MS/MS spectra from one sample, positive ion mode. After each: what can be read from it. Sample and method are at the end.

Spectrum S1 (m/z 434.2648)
120.081   529
121.084   22
123.081   33
128.107   82 = C7H14NO+
134.096   30
144.081   33
162.091   989 = C10H12NO+
163.095   55
229.170   122 = C15H21N2+
245.186   109 = C12H25N2O3+
247.181   35
257.165   171 = C16H21N2O+
275.176   999 = C16H23N2O2+
276.179   100
285.160   33
287.197   45 = C14H27N2O4+
303.170   107 = C17H23N2O3+
314.034   20
314.050   20
Annotation: Likely formula C23H35N3O5 ([M+H]+, ion C23H36N3O5+). (p = 0.99). RT 305 s.

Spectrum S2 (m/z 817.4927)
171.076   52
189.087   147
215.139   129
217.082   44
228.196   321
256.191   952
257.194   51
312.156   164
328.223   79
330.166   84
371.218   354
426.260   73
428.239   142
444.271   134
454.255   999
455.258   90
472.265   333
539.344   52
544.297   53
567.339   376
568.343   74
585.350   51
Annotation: No confident match or formula. RT 358 s.

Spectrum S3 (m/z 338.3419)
100.076   130 = C5H10NO+
107.086   100 = C8H11+
109.101   276 = C8H13+
111.080   137
111.117   282 = C8H15+
114.091   180 = C6H12NO+
121.101   183 = C9H13+
123.117   200 = C9H15+
125.096   109 = C8H13O+
125.133   88
128.107   133 = C7H14NO+
135.117   302 = C10H15+
139.112   108 = C9H15O+
142.123   93 = C8H16NO+
149.133   278 = C11H17+
163.148   158 = C12H19+
177.164   100 = C13H21+
209.079   263
298.310   93
303.305   477 = C22H39+
321.316   472 = C22H41O+
338.342   999 = C22H44NO+ (precursor)
Annotation: Tentative: FA 22:1 amide (C22H43NO, [M+H]+). The chain is known only by its carbons and double bonds. Compound class: fatty acid amide. RT 505 s.

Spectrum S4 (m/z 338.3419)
100.076   116 = C5H10NO+
107.085   139 = C8H11+
109.101   363 = C8H13+
111.080   159
111.117   216 = C8H15+
114.092   168 = C6H12NO+
121.101   190 = C9H13+
123.042   102
123.117   206 = C9H15+
125.133   129
128.107   138 = C7H14NO+
135.117   317 = C10H15+
137.133   124 = C10H17+
149.133   232 = C11H17+
163.149   162 = C12H19+
177.164   124 = C13H21+
209.079   271
255.900   146
297.130   105
303.305   390 = C22H39+
321.316   392 = C22H41O+
338.342   999 = C22H44NO+ (precursor)
Annotation: Level 3: C22H43NO | [M+H]+ | FA 22:1 amide or isomer. The chain is known only by its carbons and double bonds. Class: fatty acid amide. RT 489 s.

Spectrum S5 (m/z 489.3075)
120.081   215
183.149   426 = C10H19N2O+
211.144   645 = C11H19N2O2+
212.148   40
217.134   773 = C13H17N2O+
218.137   58
229.155   27
245.129   999 = C14H17N2O2+
245.186   215 = C12H25N2O3+
246.132   82
324.228   26
342.239   585 = C17H32N3O4+
343.242   56
358.213   246 = C20H28N3O3+
359.216   32
376.223   70 = C20H30N3O4+
443.302   26
471.298   23
489.308   296 = C26H41N4O5+ (precursor)
Annotation: Likely formula C26H40N4O5 ([M+H]+, ion C26H41N4O5+). Likely class: Polypeptides. (p = 1.00). RT 224 s.

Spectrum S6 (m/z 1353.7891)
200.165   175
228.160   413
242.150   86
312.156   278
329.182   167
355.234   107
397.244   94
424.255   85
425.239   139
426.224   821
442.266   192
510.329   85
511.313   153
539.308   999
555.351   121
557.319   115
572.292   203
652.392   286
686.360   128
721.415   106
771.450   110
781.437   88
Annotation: No annotation. RT 439 s.

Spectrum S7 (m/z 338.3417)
100.076   116 = C5H10NO+
107.086   92 = C8H11+
109.101   320 = C8H13+
111.080   149
111.117   230 = C8H15+
114.091   163 = C6H12NO+
121.101   291 = C9H13+
123.080   102
123.117   176 = C9H15+
125.133   92
128.107   138 = C7H14NO+
135.117   259 = C10H15+
139.112   137 = C9H15O+
142.123   92 = C8H16NO+
149.133   227 = C11H17+
151.148   95
163.148   181 = C12H19+
177.164   107 = C13H21+
209.079   247
303.305   538 = C22H39+
321.316   405 = C22H41O+
338.342   999 = C22H44NO+ (precursor)
Annotation: [M+H]+ of C22H43NO. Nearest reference: FA 22:1 amide; the fit is partial. Compound class: fatty acid amide. RT 500 s.

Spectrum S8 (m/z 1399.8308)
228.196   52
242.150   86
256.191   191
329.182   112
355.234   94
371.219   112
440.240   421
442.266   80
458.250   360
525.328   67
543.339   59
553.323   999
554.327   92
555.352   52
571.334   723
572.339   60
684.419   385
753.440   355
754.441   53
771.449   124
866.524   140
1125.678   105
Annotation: No annotation. RT 426 s.

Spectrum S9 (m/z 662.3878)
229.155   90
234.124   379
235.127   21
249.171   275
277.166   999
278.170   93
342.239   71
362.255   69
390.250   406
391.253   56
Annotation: Not annotated. RT 232 s.

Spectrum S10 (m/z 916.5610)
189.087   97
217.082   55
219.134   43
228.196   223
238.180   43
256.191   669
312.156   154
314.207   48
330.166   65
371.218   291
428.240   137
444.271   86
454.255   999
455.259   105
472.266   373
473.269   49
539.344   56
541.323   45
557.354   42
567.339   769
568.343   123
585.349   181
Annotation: Unassigned. RT 401 s.

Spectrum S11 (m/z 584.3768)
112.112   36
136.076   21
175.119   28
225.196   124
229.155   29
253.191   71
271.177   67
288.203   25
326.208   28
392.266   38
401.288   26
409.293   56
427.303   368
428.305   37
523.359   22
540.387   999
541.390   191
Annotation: No confident match or formula. RT 224 s.

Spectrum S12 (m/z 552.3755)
183.149   197 = C10H19N2O+
211.144   474 = C11H19N2O2+
212.148   32
229.155   999 = C11H21N2O3+
230.158   76
306.218   21
324.228   144 = C17H30N3O3+
342.239   121 = C17H32N3O4+
439.292   39
552.376   110 = C28H50N5O6+ (precursor)
Annotation: Likely formula C28H49N5O6 ([M+H]+, ion C28H50N5O6+). Likely class: Carboxylic acids and derivatives. (p = 0.97). RT 234 s.
Possible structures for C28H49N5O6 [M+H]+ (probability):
CC(C)CC(N)C(=O)N1CCCC1C(=O)NC(CC(C)C)C(=O)N1CCCC1C(=O)NC(CC(C)C)C(=O)O 33%
CCC(C)C(N)C(=O)N1CCCC1C(=O)NC(C(=O)N1CCCC1C(=O)NC(C(=O)O)C(C)CC)C(C)CC (in silico) 10%
other 57%

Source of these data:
Source: Pseudomonas sp. GM80
MS platform: Q Exactive
Strain: Pseudomonas sp. GM80
Material: culture supernatant
Extract: methanol-water (1:1)
Method: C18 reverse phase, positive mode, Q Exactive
Medium: R2A
Project: Populus trees 153 microbial isolates
Accession: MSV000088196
